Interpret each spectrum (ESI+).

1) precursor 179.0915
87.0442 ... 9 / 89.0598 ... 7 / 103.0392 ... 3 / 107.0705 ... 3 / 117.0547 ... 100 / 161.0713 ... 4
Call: Ion C7H15O5+, likely [M+H]+ of C7H14O5; structure open. (p = 1.00). RT 134 s.
Assigned peaks: 87.0442 C4H7O2+ loss of C3H8O3; 89.0598 C4H9O2+ loss of C3H6O3; 117.0547 C5H9O3+ loss of C2H6O2
Ranked candidates for C7H14O5 [M+H]+: 2-(2-hydroxyethoxy)ethyl 2-methoxyacetate, COCC(=O)OCCOCCO (17%); not listed (83%)

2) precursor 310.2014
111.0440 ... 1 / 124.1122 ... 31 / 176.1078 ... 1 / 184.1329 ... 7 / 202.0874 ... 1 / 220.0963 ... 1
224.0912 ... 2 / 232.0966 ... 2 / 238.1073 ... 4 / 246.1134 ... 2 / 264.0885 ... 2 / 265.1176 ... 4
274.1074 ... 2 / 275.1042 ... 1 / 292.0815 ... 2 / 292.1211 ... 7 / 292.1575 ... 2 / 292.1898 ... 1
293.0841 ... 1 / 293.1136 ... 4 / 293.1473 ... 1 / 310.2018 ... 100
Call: Composition C17H28NO4+; not identified further. (p = 0.98). RT 139 s.
Assigned peaks: 124.1122 C8H14N+; 184.1329 C10H18NO2+; 224.0912 C11H14NO4+ loss of C6H14; 238.1073 C12H16NO4+ loss of C5H12; 310.2018 precursor

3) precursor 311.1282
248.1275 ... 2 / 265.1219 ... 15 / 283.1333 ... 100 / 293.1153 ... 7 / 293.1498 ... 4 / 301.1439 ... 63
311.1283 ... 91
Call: Composition C19H19O4+; not identified further. (p = 0.98). RT 178 s.
Assigned peaks: 265.1219 C18H17O2+ loss of CH2O2; 283.1333 C18H19O3+ loss of CO; 311.1283 precursor

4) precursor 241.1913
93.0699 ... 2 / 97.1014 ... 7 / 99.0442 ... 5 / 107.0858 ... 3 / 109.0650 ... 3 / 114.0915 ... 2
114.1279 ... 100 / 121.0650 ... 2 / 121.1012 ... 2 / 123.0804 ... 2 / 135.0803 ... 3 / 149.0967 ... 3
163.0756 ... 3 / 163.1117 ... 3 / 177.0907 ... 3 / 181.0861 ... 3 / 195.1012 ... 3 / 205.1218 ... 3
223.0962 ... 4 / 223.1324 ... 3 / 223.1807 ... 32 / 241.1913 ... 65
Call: Composition C13H25N2O2+; not identified further. (p = 0.97). RT 240 s.
Assigned peaks: 97.1014 C7H13+; 99.0442 C5H7O2+; 114.1279 C7H16N+; 223.1807 C13H23N2O+ loss of H2O; 241.1913 precursor

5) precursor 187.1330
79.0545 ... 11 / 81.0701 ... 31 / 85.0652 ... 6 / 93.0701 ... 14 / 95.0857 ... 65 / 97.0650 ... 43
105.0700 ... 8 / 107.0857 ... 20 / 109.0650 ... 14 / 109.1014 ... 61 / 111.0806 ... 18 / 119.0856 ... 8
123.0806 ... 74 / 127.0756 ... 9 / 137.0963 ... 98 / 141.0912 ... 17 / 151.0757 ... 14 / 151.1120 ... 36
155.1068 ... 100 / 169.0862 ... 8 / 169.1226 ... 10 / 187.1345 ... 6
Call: Composition C10H19O3+; not identified further. (p = 1.00). RT 246 s.
Assigned peaks: 79.0545 C6H7+; 81.0701 C6H9+; 85.0652 C5H9O+; 93.0701 C7H9+ loss of C3H10O3; 95.0857 C7H11+ loss of C3H8O3; 97.0650 C6H9O+ loss of C4H10O2; 105.0700 C8H9+ loss of C2H10O3; 107.0857 C8H11+ loss of C2H8O3; 109.0650 C7H9O+ loss of C3H10O2; 109.1014 C8H13+ loss of C2H6O3; 111.0806 C7H11O+ loss of C3H8O2; 119.0856 C9H11+ loss of CH8O3; 123.0806 C8H11O+ loss of C2H8O2; 127.0756 C7H11O2+ loss of C3H8O; 137.0963 C9H13O+ loss of CH6O2; 141.0912 C8H13O2+ loss of C2H6O; 151.1120 C10H15O+ loss of 2 H2O; 155.1068 C9H15O2+ loss of CH4O; 169.1226 C10H17O2+ loss of H2O; 187.1345 precursor

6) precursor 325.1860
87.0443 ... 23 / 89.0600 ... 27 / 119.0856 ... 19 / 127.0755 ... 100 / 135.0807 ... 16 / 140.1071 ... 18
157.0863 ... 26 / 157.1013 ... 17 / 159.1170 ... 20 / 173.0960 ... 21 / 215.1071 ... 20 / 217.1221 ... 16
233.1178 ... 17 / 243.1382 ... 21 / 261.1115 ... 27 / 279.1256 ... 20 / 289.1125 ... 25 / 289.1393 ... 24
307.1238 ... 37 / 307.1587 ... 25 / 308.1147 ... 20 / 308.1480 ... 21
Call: Ion C14H29O8+, likely [M+H]+ of C14H28O8; structure open. (p = 0.92). RT 247 s.
Assigned peaks: 87.0443 C4H7O2+; 89.0600 C4H9O2+; 119.0856 C9H11+; 127.0755 C7H11O2+; 135.0807 C9H11O+; 157.0863 C8H13O3+; 157.1013 C12H13+; 159.1170 C12H15+; 173.0960 C12H13O+

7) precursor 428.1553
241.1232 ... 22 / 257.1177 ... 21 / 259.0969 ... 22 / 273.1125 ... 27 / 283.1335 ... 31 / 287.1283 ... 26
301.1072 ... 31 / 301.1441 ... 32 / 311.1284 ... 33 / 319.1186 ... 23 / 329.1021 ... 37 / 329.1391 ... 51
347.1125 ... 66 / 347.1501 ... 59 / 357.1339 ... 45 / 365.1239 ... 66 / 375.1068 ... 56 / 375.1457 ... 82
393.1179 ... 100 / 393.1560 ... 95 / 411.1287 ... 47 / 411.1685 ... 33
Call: Ion C19H26NO10+, likely [M+NH4]+ of C19H22O10; structure open. (p = 0.90). RT 248 s.
Assigned peaks: 241.1232 C16H17O2+; 257.1177 C16H17O3+; 259.0969 C15H15O4+; 273.1125 C16H17O4+; 283.1335 C18H19O3+; 287.1283 C17H19O4+; 301.1072 C17H17O5+; 301.1441 C18H21O4+; 319.1186 C17H19O6+; 329.1021 C18H17O6+ loss of CH9NO4; 347.1125 C18H19O7+ loss of CH7NO3; 365.1239 C18H21O8+ loss of CH5NO2; 375.1068 C19H19O8+ loss of 2 H2O + NH3; 393.1179 C19H21O9+ loss of H2O + NH3; 411.1287 C19H23O10+ loss of NH3

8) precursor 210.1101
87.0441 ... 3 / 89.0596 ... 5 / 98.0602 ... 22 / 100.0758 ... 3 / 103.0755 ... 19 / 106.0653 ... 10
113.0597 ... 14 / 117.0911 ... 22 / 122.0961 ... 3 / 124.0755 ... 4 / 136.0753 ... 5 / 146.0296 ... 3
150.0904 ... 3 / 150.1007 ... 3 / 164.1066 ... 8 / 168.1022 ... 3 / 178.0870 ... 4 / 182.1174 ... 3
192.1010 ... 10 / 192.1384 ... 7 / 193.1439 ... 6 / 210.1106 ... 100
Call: Ion C9H17NNaO3+, likely [M+Na]+ of C9H17NO3; structure open. Class: Fatty Acyls. Another ion of the same compound would help confirm this. (p = 0.91). RT 251 s.
Assigned peaks: 87.0441 C4H7O2+; 89.0596 C4H9O2+; 98.0602 C5H8NO+; 100.0758 C5H10NO+; 103.0755 C5H11O2+; 106.0653 C7H8N+; 113.0597 C6H9O2+ loss of C3H8NNaO; 117.0911 C6H13O2+ loss of C3H4NNaO; 122.0961 C8H12N+ loss of CH5NaO3; 124.0755 C7H10NO+ loss of C2H7NaO2; 136.0753 C8H10NO+ loss of CH7NaO2; 168.1022 C9H14NO2+ loss of H3NaO; 210.1106 precursor

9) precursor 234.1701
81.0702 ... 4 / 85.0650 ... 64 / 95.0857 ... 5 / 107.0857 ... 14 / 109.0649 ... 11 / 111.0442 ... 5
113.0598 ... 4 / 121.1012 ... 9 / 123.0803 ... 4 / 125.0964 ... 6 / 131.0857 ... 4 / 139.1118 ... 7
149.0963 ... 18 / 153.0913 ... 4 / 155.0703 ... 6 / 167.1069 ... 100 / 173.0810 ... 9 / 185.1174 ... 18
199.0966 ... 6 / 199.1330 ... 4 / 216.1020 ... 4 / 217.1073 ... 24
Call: Ion C11H24NO4+, likely [M+NH4]+ of C11H20O4; structure open. (p = 0.99). RT 252 s.
Assigned peaks: 85.0650 C5H9O+; 95.0857 C7H11+; 107.0857 C8H11+; 109.0649 C7H9O+; 111.0442 C6H7O2+; 121.1012 C9H13+; 125.0964 C8H13O+; 131.0857 C10H11+; 139.1118 C9H15O+ loss of C2H9NO3; 149.0963 C10H13O+ loss of CH11NO3; 167.1069 C10H15O2+ loss of CH9NO2; 185.1174 C10H17O3+ loss of CH7NO

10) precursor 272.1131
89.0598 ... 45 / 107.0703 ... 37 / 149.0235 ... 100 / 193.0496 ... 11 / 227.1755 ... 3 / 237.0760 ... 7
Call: Composition C12H18NO6+; not identified further. Class: Benzene and substituted derivatives. (p = 1.00). RT 270 s.
Assigned peaks: 89.0598 C4H9O2+; 107.0703 C4H11O3+; 149.0235 C8H5O3+; 193.0496 C10H9O4+ loss of C2H9NO2; 237.0760 C12H13O5+ loss of H2O + NH3

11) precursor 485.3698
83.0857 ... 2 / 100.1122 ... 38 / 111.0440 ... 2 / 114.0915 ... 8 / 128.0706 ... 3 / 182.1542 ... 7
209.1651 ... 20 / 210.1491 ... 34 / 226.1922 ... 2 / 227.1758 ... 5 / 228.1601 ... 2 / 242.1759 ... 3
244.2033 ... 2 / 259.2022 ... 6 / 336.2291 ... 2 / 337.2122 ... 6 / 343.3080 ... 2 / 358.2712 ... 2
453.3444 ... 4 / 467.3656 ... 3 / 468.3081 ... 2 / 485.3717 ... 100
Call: Ion C25H49N4O5+, likely [M+H]+ of C25H48N4O5; structure open. Class: Carboxylic acids and derivatives. (p = 0.98). RT 273 s.
Assigned peaks: 83.0857 C6H11+; 100.1122 C6H14N+; 111.0440 C6H7O2+; 114.0915 C6H12NO+; 128.0706 C6H10NO2+; 182.1542 C11H20NO+; 209.1651 C12H21N2O+; 210.1491 C12H20NO2+; 226.1922 C12H24N3O+; 227.1758 C12H23N2O2+; 228.1601 C12H22NO3+; 242.1759 C13H24NO3+; 259.2022 C13H27N2O3+; 343.3080 C18H39N4O2+; 358.2712 C18H36N3O4+; 453.3444 C24H45N4O4+ loss of CH4O; 485.3717 precursor

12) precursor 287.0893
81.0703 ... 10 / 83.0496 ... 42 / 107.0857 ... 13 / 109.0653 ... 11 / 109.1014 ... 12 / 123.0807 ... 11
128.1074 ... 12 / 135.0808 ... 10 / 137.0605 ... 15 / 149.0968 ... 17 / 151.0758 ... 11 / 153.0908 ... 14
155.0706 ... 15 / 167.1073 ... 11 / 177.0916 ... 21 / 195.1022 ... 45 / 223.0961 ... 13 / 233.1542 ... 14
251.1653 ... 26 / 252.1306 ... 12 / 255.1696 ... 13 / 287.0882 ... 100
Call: Ion C11H20KO6+, likely [M+K]+ of C11H20O6; structure open. Another ion of the same compound would help confirm this. (p = 0.91). RT 296 s.
Assigned peaks: 81.0703 C6H9+; 83.0496 C5H7O+; 107.0857 C8H11+; 109.0653 C7H9O+; 109.1014 C8H13+; 123.0807 C8H11O+; 135.0808 C9H11O+; 137.0605 C8H9O2+; 149.0968 C10H13O+; 151.0758 C9H11O2+; 153.0908 C9H13O2+; 155.0706 C8H11O3+; 167.1073 C10H15O2+; 177.0916 C11H13O2+; 195.1022 C11H15O3+ loss of H5KO3; 287.0882 precursor

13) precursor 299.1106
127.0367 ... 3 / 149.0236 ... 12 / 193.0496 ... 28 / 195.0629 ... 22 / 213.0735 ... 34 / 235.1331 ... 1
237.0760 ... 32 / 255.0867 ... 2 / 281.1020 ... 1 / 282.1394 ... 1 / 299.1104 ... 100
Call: Ion C12H20NaO7+, likely [M+Na]+ of C12H20O7; structure open. (p = 0.99). RT 305 s.
Assigned peaks: 127.0367 C4H8NaO3+; 149.0236 C8H5O3+; 193.0496 C10H9O4+; 195.0629 C8H12NaO4+; 213.0735 C8H14NaO5+ loss of C4H6O2; 299.1104 precursor
Ranked candidates for C12H20O7 [M+Na]+: 3R-[3R-(3R-Hydroxybutyryloxy)-butyryloxy)buteric acid, CC(O)CC(=O)OC(C)CC(=O)OC(C)CC(=O)O (16%); not listed (84%)

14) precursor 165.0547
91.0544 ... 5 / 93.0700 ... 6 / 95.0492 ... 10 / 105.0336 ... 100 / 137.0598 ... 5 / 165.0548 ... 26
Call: Composition C9H9O3+; not identified further. (p = 1.00). RT 334 s.
Assigned peaks: 91.0544 C7H7+ loss of C2H2O3; 93.0700 C7H9+ loss of C2O3; 95.0492 C6H7O+ loss of C3H2O2; 105.0336 C7H5O+ loss of C2H4O2; 137.0598 C8H9O2+ loss of CO; 165.0548 precursor

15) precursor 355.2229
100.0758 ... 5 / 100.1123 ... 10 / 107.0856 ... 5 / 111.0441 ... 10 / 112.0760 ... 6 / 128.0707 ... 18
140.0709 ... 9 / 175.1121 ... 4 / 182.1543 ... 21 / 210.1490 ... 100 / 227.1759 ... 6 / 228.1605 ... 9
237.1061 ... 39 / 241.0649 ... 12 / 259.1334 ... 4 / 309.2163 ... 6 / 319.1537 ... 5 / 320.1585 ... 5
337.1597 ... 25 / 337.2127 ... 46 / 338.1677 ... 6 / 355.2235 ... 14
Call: Composition C18H31N2O5+; not identified further. (p = 0.99). RT 362 s.
Assigned peaks: 100.0758 C5H10NO+; 100.1123 C6H14N+; 107.0856 C8H11+; 111.0441 C6H7O2+; 112.0760 C6H10NO+; 128.0707 C6H10NO2+; 140.0709 C7H10NO2+; 182.1543 C11H20NO+; 210.1490 C12H20NO2+; 227.1759 C12H23N2O2+; 228.1605 C12H22NO3+; 259.1334 C16H19O3+ loss of C2H12N2O2; 337.2127 C18H29N2O4+ loss of H2O; 355.2235 precursor
Ranked candidates for C18H32N2O6 [M+H-H2O]+: O=C(O)CCCCC(=O)NCCCCCCNC(=O)CCCCC(=O)O (18%); not listed (82%)

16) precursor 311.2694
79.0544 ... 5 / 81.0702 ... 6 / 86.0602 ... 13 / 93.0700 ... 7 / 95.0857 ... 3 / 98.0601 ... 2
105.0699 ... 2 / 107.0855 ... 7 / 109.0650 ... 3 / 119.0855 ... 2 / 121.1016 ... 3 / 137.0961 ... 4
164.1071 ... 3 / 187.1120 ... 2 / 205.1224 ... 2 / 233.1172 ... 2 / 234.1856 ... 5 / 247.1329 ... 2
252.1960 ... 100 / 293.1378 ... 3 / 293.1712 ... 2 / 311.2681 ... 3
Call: Composition C18H35N2O2+; not identified further. (p = 0.99). RT 363 s.
Assigned peaks: 79.0544 C6H7+; 81.0702 C6H9+; 86.0602 C4H8NO+; 93.0700 C7H9+; 107.0855 C8H11+; 234.1856 C15H24NO+ loss of C3H11NO; 252.1960 C15H26NO2+ loss of C3H9N; 311.2681 precursor

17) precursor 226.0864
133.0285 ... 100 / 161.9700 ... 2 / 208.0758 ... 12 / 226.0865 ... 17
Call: Ion C14H12NO2+, likely [M+H]+ of C14H11NO2; structure open. (p = 0.96). RT 384 s.
Assigned peaks: 133.0285 C8H5O2+ loss of C6H7N; 208.0758 C14H10NO+ loss of H2O; 226.0865 precursor

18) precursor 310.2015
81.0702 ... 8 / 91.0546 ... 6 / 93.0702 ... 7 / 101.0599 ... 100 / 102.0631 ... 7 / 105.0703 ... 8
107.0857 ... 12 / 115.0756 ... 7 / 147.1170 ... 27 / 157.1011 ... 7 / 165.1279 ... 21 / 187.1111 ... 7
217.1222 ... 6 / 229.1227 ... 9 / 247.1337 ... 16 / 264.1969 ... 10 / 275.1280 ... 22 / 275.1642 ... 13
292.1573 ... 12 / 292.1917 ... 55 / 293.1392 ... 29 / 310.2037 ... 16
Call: Composition C17H28NO4+; not identified further. (p = 1.00). RT 389 s.
Assigned peaks: 81.0702 C6H9+; 91.0546 C7H7+; 93.0702 C7H9+; 101.0599 C5H9O2+; 105.0703 C8H9+; 107.0857 C8H11+; 115.0756 C6H11O2+; 147.1170 C11H15+; 157.1011 C12H13+; 165.1279 C11H17O+; 217.1222 C14H17O2+ loss of C3H11NO2; 229.1227 C15H17O2+ loss of C2H11NO2; 247.1337 C15H19O3+ loss of C2H9NO; 264.1969 C16H26NO2+ loss of CH2O2; 275.1642 C17H23O3+ loss of H2O + NH3; 292.1917 C17H26NO3+ loss of H2O; 310.2037 precursor

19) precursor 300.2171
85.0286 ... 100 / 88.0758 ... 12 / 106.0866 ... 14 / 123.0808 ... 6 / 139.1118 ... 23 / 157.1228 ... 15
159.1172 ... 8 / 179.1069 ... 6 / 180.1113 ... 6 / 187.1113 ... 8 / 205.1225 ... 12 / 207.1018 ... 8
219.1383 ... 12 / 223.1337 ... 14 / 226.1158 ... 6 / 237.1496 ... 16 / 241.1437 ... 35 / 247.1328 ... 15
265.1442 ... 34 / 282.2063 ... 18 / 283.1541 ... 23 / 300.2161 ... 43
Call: Composition C16H30NO4+; not identified further. Class: Fatty Acyls. (p = 1.00). RT 391 s.
Assigned peaks: 85.0286 C4H5O2+; 88.0758 C4H10NO+; 106.0866 C4H12NO2+; 123.0808 C8H11O+; 139.1118 C9H15O+; 157.1228 C9H17O2+; 159.1172 C12H15+; 187.1113 C13H15O+; 205.1225 C13H17O2+ loss of C3H13NO2; 219.1383 C14H19O2+ loss of C2H11NO2; 223.1337 C13H19O3+ loss of C3H11NO; 237.1496 C14H21O3+ loss of C2H9NO; 241.1437 C13H21O4+ loss of C3H9N; 282.2063 C16H28NO3+ loss of H2O; 300.2161 precursor

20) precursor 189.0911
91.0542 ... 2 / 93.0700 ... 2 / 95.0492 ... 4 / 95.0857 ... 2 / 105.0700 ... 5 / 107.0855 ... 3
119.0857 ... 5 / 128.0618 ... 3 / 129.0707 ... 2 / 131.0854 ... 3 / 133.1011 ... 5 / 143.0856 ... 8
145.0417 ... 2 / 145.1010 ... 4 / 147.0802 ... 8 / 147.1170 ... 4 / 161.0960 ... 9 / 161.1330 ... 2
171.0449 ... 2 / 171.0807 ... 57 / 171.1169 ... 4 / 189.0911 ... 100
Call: Composition C12H13O2+; not identified further. (p = 1.00). RT 394 s.
Assigned peaks: 91.0542 C7H7+ loss of C5H6O2; 95.0492 C6H7O+ loss of C6H6O; 105.0700 C8H9+ loss of C4H4O2; 107.0855 C8H11+ loss of C4H2O2; 119.0857 C9H11+ loss of C3H2O2; 131.0854 C10H11+ loss of C2H2O2; 133.1011 C10H13+ loss of C2O2; 143.0856 C11H11+ loss of CH2O2; 145.1010 C11H13+ loss of CO2; 147.0802 C10H11O+ loss of C2H2O; 161.0960 C11H13O+ loss of CO; 171.0807 C12H11O+ loss of H2O; 189.0911 precursor

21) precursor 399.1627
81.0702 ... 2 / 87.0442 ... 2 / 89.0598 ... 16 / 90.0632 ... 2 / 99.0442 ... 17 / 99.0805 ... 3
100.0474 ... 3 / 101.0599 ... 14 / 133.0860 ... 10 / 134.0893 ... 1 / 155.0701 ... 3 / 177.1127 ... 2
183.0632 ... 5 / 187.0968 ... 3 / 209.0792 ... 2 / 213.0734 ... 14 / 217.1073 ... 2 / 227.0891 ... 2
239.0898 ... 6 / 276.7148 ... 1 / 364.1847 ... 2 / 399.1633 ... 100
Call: Ion C17H28NaO9+, likely [M+Na]+ of C17H28O9; structure open. (p = 0.96). RT 425 s.
Assigned peaks: 81.0702 C6H9+; 87.0442 C4H7O2+; 89.0598 C4H9O2+; 99.0442 C5H7O2+; 99.0805 C6H11O+; 101.0599 C5H9O2+; 133.0860 C6H13O3+; 155.0701 C8H11O3+; 177.1127 C8H17O4+; 183.0632 C7H12NaO4+; 187.0968 C9H15O4+; 209.0792 C9H14NaO4+; 213.0734 C8H14NaO5+; 217.1073 C10H17O5+; 227.0891 C9H16NaO5+; 239.0898 C10H16NaO5+; 399.1633 precursor

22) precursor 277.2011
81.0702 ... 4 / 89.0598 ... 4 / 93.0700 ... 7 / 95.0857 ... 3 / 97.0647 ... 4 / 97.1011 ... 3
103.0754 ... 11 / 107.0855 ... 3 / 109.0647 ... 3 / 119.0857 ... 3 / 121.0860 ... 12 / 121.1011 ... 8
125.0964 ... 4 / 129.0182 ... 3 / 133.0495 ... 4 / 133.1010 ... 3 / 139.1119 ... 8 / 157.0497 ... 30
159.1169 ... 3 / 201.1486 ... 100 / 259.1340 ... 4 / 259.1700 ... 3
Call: Ion C14H29O5+, likely [M+H]+ of C14H28O5; structure open. (p = 0.99). RT 438 s.
Assigned peaks: 81.0702 C6H9+; 89.0598 C4H9O2+; 93.0700 C7H9+; 97.0647 C6H9O+; 103.0754 C5H11O2+; 121.0860 C5H13O3+; 121.1011 C9H13+; 125.0964 C8H13O+; 139.1119 C9H15O+; 201.1486 C11H21O3+ loss of C3H8O2
Ranked candidates for C14H28O5 [M+H]+: COCCOCCOC(=O)CCCCCCCCO (in silico) (13%); not listed (87%)

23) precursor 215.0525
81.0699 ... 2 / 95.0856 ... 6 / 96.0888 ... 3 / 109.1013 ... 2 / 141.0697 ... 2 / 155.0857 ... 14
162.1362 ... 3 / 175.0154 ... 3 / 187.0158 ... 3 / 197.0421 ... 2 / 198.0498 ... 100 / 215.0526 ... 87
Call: Ion formula probably C13H11OS+. (p = 0.75). RT 440 s.
Assigned peaks: 155.0857 C12H11+ loss of COS; 198.0498 C13H10S+•; 215.0526 precursor
Ranked candidates for C13H10OS [M+H]+: 9H-thioxanthene 10-oxide, O=S1c2ccccc2Cc2ccccc21 (22%); 1-methyldibenzothiophene 5-oxide, Cc1cccc2c1-c1ccccc1S2=O (4%); not listed (74%)

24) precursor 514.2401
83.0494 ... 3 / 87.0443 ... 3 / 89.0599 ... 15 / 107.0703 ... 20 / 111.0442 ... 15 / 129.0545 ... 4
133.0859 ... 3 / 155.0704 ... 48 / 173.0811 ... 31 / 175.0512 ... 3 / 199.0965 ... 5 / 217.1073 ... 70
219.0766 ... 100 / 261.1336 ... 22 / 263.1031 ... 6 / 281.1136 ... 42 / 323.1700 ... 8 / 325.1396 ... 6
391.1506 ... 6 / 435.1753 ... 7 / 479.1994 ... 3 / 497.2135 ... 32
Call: Ion formula probably C23H36N3O10+. (p = 0.53). RT 445 s.
Assigned peaks: 89.0599 C4H9O2+; 107.0703 C4H11O3+; 111.0442 C6H7O2+; 155.0704 C8H11O3+; 173.0811 C8H13O4+; 199.0965 C10H15O4+; 217.1073 C10H17O5+; 219.0766 C11H11N2O3+; 261.1336 C12H21O6+; 263.1031 C13H15N2O4+; 281.1136 C13H17N2O5+; 323.1700 C14H27O8+; 325.1396 C15H21N2O6+; 497.2135 C23H33N2O10+ loss of NH3

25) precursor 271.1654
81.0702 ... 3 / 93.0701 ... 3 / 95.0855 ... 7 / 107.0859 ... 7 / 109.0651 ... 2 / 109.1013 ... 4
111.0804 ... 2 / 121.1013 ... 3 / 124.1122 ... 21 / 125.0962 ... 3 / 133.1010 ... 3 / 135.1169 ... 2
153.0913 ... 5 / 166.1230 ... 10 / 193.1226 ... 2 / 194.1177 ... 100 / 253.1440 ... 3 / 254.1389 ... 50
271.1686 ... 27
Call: Ion C13H23N2O4+, likely [M+NH4]+ of C13H19NO4; structure open. (p = 0.87). RT 446 s.
Assigned peaks: 95.0855 C7H11+; 107.0859 C8H11+; 124.1122 C8H14N+; 153.0913 C9H13O2+; 166.1230 C10H16NO+; 194.1177 C11H16NO2+ loss of C2H7NO2; 254.1389 C13H20NO4+ loss of NH3; 271.1686 precursor

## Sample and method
Source given for the study: environmental samples
Acquired on: Q Exactive
Run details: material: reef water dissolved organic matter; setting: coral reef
Dataset: Moorea2021 Diel PearlJam Recharge
Tags: Coral reefs, DOM
